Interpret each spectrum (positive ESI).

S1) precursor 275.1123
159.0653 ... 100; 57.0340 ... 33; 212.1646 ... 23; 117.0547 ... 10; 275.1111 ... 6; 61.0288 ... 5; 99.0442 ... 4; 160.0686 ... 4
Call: Tentative composition C12H19O7+. Possibly formed in the source. It comes off at 2.8 min.
Peaks:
  57.0340 C3H5O+
  61.0288 C2H5O2+
  117.0547 C5H9O3+ loss of C7H10O4
  159.0653 C7H11O4+ loss of C5H8O3
  275.1111 C12H19O7+ (precursor)

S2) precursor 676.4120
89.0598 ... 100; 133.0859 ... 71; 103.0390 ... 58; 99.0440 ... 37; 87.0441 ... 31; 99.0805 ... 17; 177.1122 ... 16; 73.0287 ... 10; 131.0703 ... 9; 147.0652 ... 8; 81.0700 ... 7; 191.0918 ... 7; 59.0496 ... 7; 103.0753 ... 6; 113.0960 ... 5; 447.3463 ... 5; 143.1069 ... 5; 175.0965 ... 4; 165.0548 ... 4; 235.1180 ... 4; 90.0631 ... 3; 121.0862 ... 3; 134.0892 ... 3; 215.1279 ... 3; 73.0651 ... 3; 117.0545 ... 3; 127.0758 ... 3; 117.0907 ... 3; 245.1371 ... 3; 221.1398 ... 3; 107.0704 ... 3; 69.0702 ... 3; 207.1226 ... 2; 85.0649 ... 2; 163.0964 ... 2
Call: C30H62NO15+; most likely C30H58O15 as [M+NH4]+. No structure assigned. It comes off at 2.9 min.
Peaks:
  59.0496 C3H7O+
  73.0287 C3H5O2+
  81.0700 C6H9+
  87.0441 C4H7O2+
  89.0598 C4H9O2+
  99.0440 C5H7O2+
  99.0805 C6H11O+
  103.0390 C4H7O3+
  103.0753 C5H11O2+
  113.0960 C7H13O+
  131.0703 C6H11O3+
  143.1069 C8H15O2+
  147.0652 C6H11O4+
  165.0548 C9H9O3+
  175.0965 C8H15O4+
  177.1122 C8H17O4+
  191.0918 C8H15O5+
  447.3463 C28H47O4+

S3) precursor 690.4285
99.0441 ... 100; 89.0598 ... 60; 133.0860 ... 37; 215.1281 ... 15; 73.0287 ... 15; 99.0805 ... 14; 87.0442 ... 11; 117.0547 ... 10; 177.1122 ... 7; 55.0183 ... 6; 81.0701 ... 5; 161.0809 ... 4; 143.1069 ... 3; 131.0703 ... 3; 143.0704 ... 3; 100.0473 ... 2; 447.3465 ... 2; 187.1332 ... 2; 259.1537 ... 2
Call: C31H64NO15+; most likely C31H60O15 as [M+NH4]+. No structure assigned. Likely class: Organooxygen compounds. It comes off at 2.9 min.
Ranked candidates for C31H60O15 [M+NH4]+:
  C#CCOCCOCCOCCOCCOCCOCCOCCOCCOCCOCCOCCOCCOCCOCCO: 0.19
  C=CC(=O)OCCOCCOCCOCCOCCOCCOCCOCCOCCOCCOCCOCCOCCOCC: 0.06
  not listed: 0.75
Peaks:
  55.0183 C3H3O+
  73.0287 C3H5O2+
  81.0701 C6H9+
  87.0442 C4H7O2+
  89.0598 C4H9O2+
  99.0441 C5H7O2+
  99.0805 C6H11O+
  117.0547 C5H9O3+
  161.0809 C7H13O4+
  177.1122 C8H17O4+
  215.1281 C11H19O4+

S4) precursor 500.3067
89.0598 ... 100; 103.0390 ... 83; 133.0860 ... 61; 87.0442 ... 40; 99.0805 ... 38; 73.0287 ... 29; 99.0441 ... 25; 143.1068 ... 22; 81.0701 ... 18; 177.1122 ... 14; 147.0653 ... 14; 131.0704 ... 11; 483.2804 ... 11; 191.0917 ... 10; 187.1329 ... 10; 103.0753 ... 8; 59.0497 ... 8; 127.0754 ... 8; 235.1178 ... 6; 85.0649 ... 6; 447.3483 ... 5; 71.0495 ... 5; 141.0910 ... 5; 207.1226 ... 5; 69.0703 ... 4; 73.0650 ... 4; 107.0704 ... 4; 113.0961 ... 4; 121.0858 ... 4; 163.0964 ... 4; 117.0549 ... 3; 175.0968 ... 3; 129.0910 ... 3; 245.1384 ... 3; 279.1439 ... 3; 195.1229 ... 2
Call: C22H46NO11+; most likely C22H42O11 as [M+NH4]+. No structure assigned. Likely class: Carboxylic acids and derivatives. It comes off at 2.7 min.
Peaks:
  59.0497 C3H7O+
  69.0703 C5H9+
  71.0495 C4H7O+
  73.0287 C3H5O2+
  73.0650 C4H9O+
  81.0701 C6H9+
  85.0649 C5H9O+
  87.0442 C4H7O2+
  89.0598 C4H9O2+
  99.0441 C5H7O2+
  99.0805 C6H11O+
  103.0390 C4H7O3+
  103.0753 C5H11O2+
  107.0704 C4H11O3+
  113.0961 C7H13O+
  127.0754 C7H11O2+
  131.0704 C6H11O3+
  141.0910 C8H13O2+
  143.1068 C8H15O2+
  147.0653 C6H11O4+
  177.1122 C8H17O4+
  187.1329 C10H19O3+
  191.0917 C8H15O5+
  207.1226 C9H19O5+
  235.1178 C10H19O6+
  483.2804 C22H43O11+ loss of NH3

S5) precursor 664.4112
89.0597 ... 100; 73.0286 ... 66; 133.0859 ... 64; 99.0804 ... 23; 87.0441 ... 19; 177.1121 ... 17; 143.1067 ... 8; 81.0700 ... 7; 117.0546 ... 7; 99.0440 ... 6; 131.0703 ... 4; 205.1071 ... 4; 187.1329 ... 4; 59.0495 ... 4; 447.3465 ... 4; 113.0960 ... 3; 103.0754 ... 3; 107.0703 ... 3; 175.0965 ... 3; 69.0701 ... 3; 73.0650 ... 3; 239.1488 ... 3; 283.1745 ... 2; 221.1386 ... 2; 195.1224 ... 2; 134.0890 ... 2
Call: C29H62NO15+; most likely C29H58O15 as [M+NH4]+. No structure assigned. It comes off at 2.7 min.
Ranked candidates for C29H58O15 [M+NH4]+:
  CCOC(=O)CCOCCOCCOCCOCCOCCOCCOCCOCCOCCOCCOCCOCCO: 0.14
  CC1(C)OCC(COCOCCOCCOCCOCCOCCOCCOCCOCCOCCOCCOCCO)O1: 0.07
  OCCOCCOCCOCCOCCOCCOCCOCCOCCOCCOCCOCCOCCOCC1CO1: 0.04
  not listed: 0.75
Peaks:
  73.0286 C3H5O2+
  81.0700 C6H9+
  87.0441 C4H7O2+
  89.0597 C4H9O2+
  99.0440 C5H7O2+
  99.0804 C6H11O+
  117.0546 C5H9O3+
  131.0703 C6H11O3+
  143.1067 C8H15O2+
  177.1121 C8H17O4+

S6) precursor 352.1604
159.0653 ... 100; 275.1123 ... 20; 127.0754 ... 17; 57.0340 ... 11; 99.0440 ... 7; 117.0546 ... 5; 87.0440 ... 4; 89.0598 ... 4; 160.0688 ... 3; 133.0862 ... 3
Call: C14H26NO9+; most likely C14H22O9 as [M+NH4]+. No structure assigned. It comes off at 2.7 min.
Ranked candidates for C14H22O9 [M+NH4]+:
  [2-acetyloxy-3-(2,3-diacetyloxypropoxy)propyl] acetate, CC(=O)OCC(COCC(COC(C)=O)OC(C)=O)OC(C)=O: 0.45
  CC(=O)OCC(COC(C)=O)OC(COC(C)=O)COC(C)=O: 0.13
  CC(=O)OCC(COC(C)=O)OCC(COC(C)=O)OC(C)=O: 0.09
  not listed: 0.33
Peaks:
  57.0340 C3H5O+
  87.0440 C4H7O2+
  89.0598 C4H9O2+
  99.0440 C5H7O2+
  117.0546 C5H9O3+
  127.0754 C7H11O2+
  159.0653 C7H11O4+ loss of C7H15NO5
  275.1123 C12H19O7+ loss of C2H7NO2

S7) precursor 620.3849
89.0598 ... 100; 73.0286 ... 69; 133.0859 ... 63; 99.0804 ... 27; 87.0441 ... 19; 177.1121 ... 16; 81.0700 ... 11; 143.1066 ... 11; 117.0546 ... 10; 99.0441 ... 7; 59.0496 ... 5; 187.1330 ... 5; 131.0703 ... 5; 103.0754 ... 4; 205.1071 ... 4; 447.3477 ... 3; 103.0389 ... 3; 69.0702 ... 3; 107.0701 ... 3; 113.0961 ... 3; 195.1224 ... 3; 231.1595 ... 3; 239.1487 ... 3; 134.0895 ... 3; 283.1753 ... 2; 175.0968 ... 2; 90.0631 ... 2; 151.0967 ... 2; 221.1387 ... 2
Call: C27H58NO14+; most likely C27H54O14 as [M+NH4]+. No structure assigned. It comes off at 2.7 min.
Peaks:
  59.0496 C3H7O+
  73.0286 C3H5O2+
  81.0700 C6H9+
  87.0441 C4H7O2+
  89.0598 C4H9O2+
  99.0441 C5H7O2+
  99.0804 C6H11O+
  117.0546 C5H9O3+
  131.0703 C6H11O3+
  143.1066 C8H15O2+
  177.1121 C8H17O4+
  187.1330 C10H19O3+

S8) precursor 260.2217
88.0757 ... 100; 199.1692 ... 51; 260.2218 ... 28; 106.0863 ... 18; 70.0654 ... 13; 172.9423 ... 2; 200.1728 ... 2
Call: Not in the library, but it fragments like Lauryl diethanolamide (CCCCCCCCCCCC(=O)N(CCO)CCO) offset by -28.0313 = -C2H4. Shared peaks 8, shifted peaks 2. Formula C14H29NO3, [M+H]+. Reads as C2H4 fewer (chain two carbons shorter). The scaffold is a hypothesis. It comes off at 3.2 min.
Peaks:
  70.0654 C4H8N+ loss of C10H22O3
  88.0757 C4H10NO+ loss of C10H20O2
  106.0863 C4H12NO2+ loss of C10H18O
  199.1692 C12H23O2+ loss of C2H7NO
  260.2218 C14H30NO3+ (precursor)

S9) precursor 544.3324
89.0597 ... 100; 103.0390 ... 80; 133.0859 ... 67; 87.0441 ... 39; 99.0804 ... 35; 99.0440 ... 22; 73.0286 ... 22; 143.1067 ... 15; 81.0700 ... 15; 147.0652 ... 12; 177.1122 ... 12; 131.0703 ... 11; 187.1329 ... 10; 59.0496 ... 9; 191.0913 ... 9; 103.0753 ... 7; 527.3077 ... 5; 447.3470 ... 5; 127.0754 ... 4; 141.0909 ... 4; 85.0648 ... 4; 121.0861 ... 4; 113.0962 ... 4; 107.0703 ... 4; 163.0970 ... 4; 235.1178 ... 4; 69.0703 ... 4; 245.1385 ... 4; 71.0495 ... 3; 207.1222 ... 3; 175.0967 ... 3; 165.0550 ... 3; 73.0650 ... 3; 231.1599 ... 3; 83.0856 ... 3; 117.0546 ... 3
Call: C24H50NO12+; most likely C24H46O12 as [M+NH4]+. No structure assigned. It comes off at 2.7 min.
Peaks:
  59.0496 C3H7O+
  73.0286 C3H5O2+
  81.0700 C6H9+
  85.0648 C5H9O+
  87.0441 C4H7O2+
  89.0597 C4H9O2+
  99.0440 C5H7O2+
  99.0804 C6H11O+
  103.0390 C4H7O3+
  103.0753 C5H11O2+
  107.0703 C4H11O3+
  113.0962 C7H13O+
  121.0861 C5H13O3+
  127.0754 C7H11O2+
  131.0703 C6H11O3+
  141.0909 C8H13O2+
  143.1067 C8H15O2+
  147.0652 C6H11O4+
  163.0970 C7H15O4+
  177.1122 C8H17O4+
  187.1329 C10H19O3+
  191.0913 C8H15O5+
  527.3077 C24H47O12+ loss of NH3

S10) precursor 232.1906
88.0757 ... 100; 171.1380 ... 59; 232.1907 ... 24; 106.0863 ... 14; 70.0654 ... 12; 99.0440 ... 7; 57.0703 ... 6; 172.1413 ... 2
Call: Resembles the [M+H]+ spectrum of Lauryl diethanolamide (CCCCCCCCCCCC(=O)N(CCO)CCO, m/z 288.2533); the precursor differs by -C4H8. 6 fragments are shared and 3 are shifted. So [M+H]+ of C12H25NO3. Most simply C4H8 fewer (shorter chain), position undetermined. The link is tentative. It comes off at 2.6 min.
Peaks:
  57.0703 C4H9+ loss of C8H17NO3
  70.0654 C4H8N+ loss of C8H18O3
  88.0757 C4H10NO+ loss of C8H16O2
  106.0863 C4H12NO2+ loss of C8H14O
  171.1380 C10H19O2+ loss of C2H7NO
  232.1907 C12H26NO3+ (precursor)

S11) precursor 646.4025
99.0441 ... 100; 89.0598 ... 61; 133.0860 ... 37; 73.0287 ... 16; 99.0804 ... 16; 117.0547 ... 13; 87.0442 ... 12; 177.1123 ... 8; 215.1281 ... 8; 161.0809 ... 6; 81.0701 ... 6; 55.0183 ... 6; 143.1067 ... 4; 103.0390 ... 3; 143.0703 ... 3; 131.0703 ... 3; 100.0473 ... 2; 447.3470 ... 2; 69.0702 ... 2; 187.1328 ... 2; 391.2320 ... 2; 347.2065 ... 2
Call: C29H60NO14+; most likely C29H56O14 as [M+NH4]+. No structure assigned. Likely class: Carboxylic acids and derivatives. It comes off at 2.8 min.
Ranked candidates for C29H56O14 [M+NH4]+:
  C#CCOCCOCCOCCOCCOCCOCCOCCOCCOCCOCCOCCOCCOCCO: 0.21
  not listed: 0.79
Peaks:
  55.0183 C3H3O+
  73.0287 C3H5O2+
  81.0701 C6H9+
  87.0442 C4H7O2+
  89.0598 C4H9O2+
  99.0441 C5H7O2+
  99.0804 C6H11O+
  117.0547 C5H9O3+
  161.0809 C7H13O4+
  177.1123 C8H17O4+
  215.1281 C11H19O4+

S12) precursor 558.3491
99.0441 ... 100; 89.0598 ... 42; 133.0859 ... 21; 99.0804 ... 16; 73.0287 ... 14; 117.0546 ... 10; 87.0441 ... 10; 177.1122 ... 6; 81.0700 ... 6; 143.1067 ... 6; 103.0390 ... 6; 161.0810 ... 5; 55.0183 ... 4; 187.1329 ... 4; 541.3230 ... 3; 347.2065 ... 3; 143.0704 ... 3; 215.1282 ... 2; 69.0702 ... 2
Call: C25H52NO12+; most likely C25H48O12 as [M+NH4]+. No structure assigned. It comes off at 2.8 min.
Peaks:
  55.0183 C3H3O+
  73.0287 C3H5O2+
  81.0700 C6H9+
  87.0441 C4H7O2+
  89.0598 C4H9O2+
  99.0441 C5H7O2+
  99.0804 C6H11O+
  103.0390 C4H7O3+
  117.0546 C5H9O3+
  143.1067 C8H15O2+
  161.0810 C7H13O4+
  177.1122 C8H17O4+

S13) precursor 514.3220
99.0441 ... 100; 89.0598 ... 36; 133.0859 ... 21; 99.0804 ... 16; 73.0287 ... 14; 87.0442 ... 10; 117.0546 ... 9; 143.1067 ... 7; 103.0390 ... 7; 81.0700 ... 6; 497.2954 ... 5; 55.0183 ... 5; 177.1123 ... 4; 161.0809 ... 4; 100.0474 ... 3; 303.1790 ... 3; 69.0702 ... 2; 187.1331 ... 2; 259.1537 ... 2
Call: C23H48NO11+; most likely C23H44O11 as [M+NH4]+. No structure assigned. It comes off at 2.7 min.
Peaks:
  55.0183 C3H3O+
  73.0287 C3H5O2+
  81.0700 C6H9+
  87.0442 C4H7O2+
  89.0598 C4H9O2+
  99.0441 C5H7O2+
  99.0804 C6H11O+
  103.0390 C4H7O3+
  117.0546 C5H9O3+
  143.1067 C8H15O2+
  177.1123 C8H17O4+
  497.2954 C23H45O11+ loss of NH3

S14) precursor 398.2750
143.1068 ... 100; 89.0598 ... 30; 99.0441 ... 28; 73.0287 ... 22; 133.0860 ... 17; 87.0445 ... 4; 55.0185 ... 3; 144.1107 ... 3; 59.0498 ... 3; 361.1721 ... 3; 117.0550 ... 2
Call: C18H40NO8+; most likely C18H36O8 as [M+NH4]+. No structure assigned. It comes off at 3.1 min.
Peaks:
  73.0287 C3H5O2+
  89.0598 C4H9O2+
  99.0441 C5H7O2+
  143.1068 C8H15O2+

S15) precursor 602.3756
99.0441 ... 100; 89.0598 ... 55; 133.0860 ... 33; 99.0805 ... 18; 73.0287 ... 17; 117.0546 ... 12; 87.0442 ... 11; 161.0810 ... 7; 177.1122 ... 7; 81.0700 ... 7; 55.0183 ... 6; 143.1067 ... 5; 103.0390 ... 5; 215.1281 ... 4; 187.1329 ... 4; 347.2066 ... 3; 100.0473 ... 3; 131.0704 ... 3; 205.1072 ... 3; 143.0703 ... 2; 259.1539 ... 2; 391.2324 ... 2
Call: C27H56NO13+; most likely C27H52O13 as [M+NH4]+. No structure assigned. It comes off at 2.8 min.
Peaks:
  55.0183 C3H3O+
  73.0287 C3H5O2+
  81.0700 C6H9+
  87.0442 C4H7O2+
  89.0598 C4H9O2+
  99.0441 C5H7O2+
  99.0805 C6H11O+
  103.0390 C4H7O3+
  117.0546 C5H9O3+
  143.1067 C8H15O2+
  161.0810 C7H13O4+
  177.1122 C8H17O4+

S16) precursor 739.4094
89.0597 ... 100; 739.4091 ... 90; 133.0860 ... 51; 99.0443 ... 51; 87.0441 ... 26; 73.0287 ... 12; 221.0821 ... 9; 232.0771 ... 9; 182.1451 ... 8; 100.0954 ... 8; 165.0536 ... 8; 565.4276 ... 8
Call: C33H64NaO16+; most likely C33H64O16 as [M+Na]+. No structure assigned. Another ion of the same compound would help confirm this. It comes off at 2.9 min.
Peaks:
  73.0287 C3H5O2+
  87.0441 C4H7O2+
  89.0597 C4H9O2+
  99.0443 C5H7O2+
  739.4091 C33H64NaO16+ (precursor)

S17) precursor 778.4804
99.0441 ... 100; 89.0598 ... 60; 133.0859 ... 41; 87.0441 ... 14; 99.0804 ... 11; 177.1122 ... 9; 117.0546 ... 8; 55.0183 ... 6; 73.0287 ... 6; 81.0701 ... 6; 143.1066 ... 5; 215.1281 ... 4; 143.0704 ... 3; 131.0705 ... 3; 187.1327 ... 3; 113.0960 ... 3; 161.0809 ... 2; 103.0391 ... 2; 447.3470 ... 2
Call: C35H72NO17+; most likely C35H68O17 as [M+NH4]+. No structure assigned. It comes off at 3.0 min.
Ranked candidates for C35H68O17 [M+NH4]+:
  C#CCOCCOCCOCCOCCOCCOCCOCCOCCOCCOCCOCCOCCOCCOCCOCCOCCO: 0.16
  not listed: 0.84
Peaks:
  55.0183 C3H3O+
  73.0287 C3H5O2+
  81.0701 C6H9+
  87.0441 C4H7O2+
  89.0598 C4H9O2+
  99.0441 C5H7O2+
  99.0804 C6H11O+
  117.0546 C5H9O3+
  143.1066 C8H15O2+
  177.1122 C8H17O4+

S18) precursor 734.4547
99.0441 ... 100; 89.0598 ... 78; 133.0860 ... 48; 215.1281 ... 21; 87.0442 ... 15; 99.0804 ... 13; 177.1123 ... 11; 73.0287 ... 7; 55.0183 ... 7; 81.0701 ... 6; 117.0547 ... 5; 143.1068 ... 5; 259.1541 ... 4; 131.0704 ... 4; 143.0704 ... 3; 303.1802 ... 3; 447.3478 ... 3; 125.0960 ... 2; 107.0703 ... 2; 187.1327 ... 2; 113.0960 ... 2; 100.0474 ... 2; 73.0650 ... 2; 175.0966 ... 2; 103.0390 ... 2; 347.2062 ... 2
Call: C33H68NO16+; most likely C33H64O16 as [M+NH4]+. No structure assigned. It comes off at 2.9 min.
Peaks:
  55.0183 C3H3O+
  73.0287 C3H5O2+
  81.0701 C6H9+
  87.0442 C4H7O2+
  89.0598 C4H9O2+
  99.0441 C5H7O2+
  99.0804 C6H11O+
  117.0547 C5H9O3+
  143.1068 C8H15O2+
  177.1123 C8H17O4+
  215.1281 C11H19O4+
  259.1541 C13H23O5+

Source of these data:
Source given for the study: environmental samples
Instrument: Q Exactive
Study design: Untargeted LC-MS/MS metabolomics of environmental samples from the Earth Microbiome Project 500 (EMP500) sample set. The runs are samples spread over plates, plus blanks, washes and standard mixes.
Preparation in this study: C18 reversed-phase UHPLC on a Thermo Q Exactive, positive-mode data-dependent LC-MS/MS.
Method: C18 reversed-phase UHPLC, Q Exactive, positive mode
Title: EMP 500 Metabolomics
Repository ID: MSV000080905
